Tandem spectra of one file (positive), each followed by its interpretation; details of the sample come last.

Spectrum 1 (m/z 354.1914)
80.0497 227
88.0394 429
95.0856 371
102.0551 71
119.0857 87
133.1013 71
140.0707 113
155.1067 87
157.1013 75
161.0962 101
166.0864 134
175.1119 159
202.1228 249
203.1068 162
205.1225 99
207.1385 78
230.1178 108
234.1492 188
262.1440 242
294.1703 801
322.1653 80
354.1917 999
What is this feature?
The ion is C18H28NO6+. Confidence 0.99. RT 5.2 min.

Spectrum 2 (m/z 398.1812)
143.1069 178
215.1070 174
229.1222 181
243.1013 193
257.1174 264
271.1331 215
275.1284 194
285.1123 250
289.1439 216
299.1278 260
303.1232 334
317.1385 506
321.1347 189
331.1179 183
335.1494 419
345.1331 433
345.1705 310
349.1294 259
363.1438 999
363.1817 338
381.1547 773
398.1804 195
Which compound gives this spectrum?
C19H28NO8+; most likely C19H24O8 as [M+NH4]+. No structure assigned. Confidence 0.96. RT 5.2 min.

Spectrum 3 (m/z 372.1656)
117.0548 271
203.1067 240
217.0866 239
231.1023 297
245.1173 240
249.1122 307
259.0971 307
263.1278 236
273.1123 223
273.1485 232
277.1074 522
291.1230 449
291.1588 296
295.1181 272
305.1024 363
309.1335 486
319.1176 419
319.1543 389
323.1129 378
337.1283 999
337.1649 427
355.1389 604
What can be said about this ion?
C17H26NO8+; most likely C17H22O8 as [M+NH4]+. No structure assigned. Confidence 0.99. RT 5.3 min.

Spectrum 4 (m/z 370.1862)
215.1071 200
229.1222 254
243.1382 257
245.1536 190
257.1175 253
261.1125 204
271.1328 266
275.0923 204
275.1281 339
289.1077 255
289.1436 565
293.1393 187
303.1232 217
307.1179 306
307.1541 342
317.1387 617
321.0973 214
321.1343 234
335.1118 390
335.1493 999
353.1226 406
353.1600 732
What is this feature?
C18H28NO7+; most likely C18H24O7 as [M+NH4]+. No structure assigned. Confidence 0.98. RT 5.3 min.

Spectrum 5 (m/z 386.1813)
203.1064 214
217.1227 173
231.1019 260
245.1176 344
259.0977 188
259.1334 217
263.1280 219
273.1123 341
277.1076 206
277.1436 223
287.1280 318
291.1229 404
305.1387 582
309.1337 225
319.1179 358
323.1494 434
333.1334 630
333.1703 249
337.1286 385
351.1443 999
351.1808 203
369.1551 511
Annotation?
C18H28NO8+; most likely C18H24O8 as [M+NH4]+. No structure assigned. Confidence 0.98. RT 5.3 min.

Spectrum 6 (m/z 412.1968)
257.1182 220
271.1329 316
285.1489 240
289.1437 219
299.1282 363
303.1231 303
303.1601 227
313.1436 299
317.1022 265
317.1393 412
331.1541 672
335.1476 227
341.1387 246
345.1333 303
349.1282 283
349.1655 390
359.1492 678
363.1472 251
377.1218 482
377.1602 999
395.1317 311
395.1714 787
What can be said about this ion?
C20H30NO8+; most likely C20H26O8 as [M+NH4]+. No structure assigned. Confidence 0.99. RT 5.3 min.

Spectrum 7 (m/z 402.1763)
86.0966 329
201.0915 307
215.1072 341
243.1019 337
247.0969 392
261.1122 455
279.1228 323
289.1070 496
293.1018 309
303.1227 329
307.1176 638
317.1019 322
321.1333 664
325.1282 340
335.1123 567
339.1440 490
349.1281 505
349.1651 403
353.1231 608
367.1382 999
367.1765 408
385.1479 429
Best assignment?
The ion is C18H28NO9+. Confidence 1.00. RT 5.3 min.

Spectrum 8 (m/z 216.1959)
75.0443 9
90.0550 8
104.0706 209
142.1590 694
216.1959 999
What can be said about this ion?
C12H26NO2+; most likely C12H25NO2 as [M+H]+. No structure assigned. Confidence 0.99. RT 5.3 min.

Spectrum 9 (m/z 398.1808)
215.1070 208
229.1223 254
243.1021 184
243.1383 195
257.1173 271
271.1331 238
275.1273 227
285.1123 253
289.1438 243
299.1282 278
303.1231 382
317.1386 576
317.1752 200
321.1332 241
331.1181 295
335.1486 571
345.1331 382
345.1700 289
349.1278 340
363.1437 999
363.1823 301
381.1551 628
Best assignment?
C19H28NO8+; most likely C19H24O8 as [M+NH4]+. No structure assigned. Confidence 0.99. RT 5.4 min.

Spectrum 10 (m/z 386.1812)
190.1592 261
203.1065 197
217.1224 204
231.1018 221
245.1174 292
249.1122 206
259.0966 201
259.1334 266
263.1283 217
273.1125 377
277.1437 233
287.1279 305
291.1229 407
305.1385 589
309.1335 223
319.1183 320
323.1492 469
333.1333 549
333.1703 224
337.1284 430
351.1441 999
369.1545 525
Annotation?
The ion is C18H28NO8+. Confidence 1.00. RT 5.4 min.

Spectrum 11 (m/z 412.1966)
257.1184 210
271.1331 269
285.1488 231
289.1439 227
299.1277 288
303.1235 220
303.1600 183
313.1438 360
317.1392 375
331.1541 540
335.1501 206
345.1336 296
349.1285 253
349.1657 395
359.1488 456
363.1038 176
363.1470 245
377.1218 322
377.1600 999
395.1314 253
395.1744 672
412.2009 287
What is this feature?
C20H30NO8+; most likely C20H26O8 as [M+NH4]+. No structure assigned. Confidence 0.99. RT 5.4 min.

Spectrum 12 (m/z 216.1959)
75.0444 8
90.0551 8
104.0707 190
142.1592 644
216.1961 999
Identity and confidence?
C12H26NO2+; most likely C12H25NO2 as [M+H]+. No structure assigned. Confidence 0.99. RT 5.4 min.

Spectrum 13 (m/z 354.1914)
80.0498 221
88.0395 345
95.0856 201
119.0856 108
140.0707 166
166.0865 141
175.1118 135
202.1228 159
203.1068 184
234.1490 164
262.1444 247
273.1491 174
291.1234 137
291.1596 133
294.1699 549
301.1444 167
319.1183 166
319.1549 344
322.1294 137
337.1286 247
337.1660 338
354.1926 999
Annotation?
The ion is C18H28NO6+. Confidence 1.00. RT 5.4 min.

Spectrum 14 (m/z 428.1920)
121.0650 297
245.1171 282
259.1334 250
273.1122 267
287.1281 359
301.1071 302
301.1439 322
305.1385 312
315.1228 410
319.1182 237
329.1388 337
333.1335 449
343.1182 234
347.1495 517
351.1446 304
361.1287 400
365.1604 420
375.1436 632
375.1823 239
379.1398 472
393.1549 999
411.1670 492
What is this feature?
The ion is C20H30NO9+. Confidence 1.00. RT 5.4 min.

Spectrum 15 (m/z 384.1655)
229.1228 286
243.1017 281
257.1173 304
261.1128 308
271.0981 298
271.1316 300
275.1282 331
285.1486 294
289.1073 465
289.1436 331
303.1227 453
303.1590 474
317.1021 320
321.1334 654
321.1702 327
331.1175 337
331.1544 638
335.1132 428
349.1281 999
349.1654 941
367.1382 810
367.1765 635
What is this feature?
C18H26NO8+; most likely C18H22O8 as [M+NH4]+. No structure assigned. Confidence 0.96. RT 5.4 min.

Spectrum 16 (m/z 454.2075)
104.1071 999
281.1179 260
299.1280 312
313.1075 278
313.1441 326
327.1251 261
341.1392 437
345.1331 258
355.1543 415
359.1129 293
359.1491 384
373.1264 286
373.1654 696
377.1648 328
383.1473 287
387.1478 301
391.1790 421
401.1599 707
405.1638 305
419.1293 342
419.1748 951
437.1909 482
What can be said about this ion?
The ion is C22H32NO9+. Confidence 0.99. RT 5.5 min.

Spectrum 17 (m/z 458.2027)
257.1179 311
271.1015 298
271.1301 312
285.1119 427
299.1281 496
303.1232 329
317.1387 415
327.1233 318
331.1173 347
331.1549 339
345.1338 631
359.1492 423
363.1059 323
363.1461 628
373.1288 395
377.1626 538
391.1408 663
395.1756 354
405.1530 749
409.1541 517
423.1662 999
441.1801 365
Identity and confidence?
C21H32NO10+; most likely C21H28O10 as [M+NH4]+. No structure assigned. Confidence 0.97. RT 5.5 min.

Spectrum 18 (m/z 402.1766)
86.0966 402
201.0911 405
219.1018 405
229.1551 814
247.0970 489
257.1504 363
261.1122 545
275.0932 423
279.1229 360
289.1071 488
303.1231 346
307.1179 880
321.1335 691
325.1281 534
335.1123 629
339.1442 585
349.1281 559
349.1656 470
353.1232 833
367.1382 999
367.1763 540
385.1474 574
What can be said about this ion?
The ion is C18H28NO9+. Confidence 1.00. RT 5.5 min.

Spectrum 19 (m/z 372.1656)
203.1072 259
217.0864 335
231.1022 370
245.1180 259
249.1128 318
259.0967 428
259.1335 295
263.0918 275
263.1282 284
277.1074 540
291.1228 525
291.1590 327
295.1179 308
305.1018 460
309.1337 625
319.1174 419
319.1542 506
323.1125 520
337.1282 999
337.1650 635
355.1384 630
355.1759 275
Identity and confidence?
C17H26NO8+; most likely C17H22O8 as [M+NH4]+. No structure assigned. Confidence 0.99. RT 5.5 min.

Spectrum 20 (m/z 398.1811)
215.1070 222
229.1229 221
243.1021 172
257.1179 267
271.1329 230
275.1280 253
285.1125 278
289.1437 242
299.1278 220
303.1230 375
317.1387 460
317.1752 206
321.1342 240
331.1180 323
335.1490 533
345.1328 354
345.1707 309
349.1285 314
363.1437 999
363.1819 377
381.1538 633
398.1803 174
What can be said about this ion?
C19H28NO8+; most likely C19H24O8 as [M+NH4]+. No structure assigned. Confidence 0.99. RT 5.5 min.

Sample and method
Source given for the study: Ocean Environmental Samples
Instrument: Q Exactive
Sample metadata: method: Q Exactive
Dataset: 220420 EcoHABMBARI0421 EnvMetabOrbi
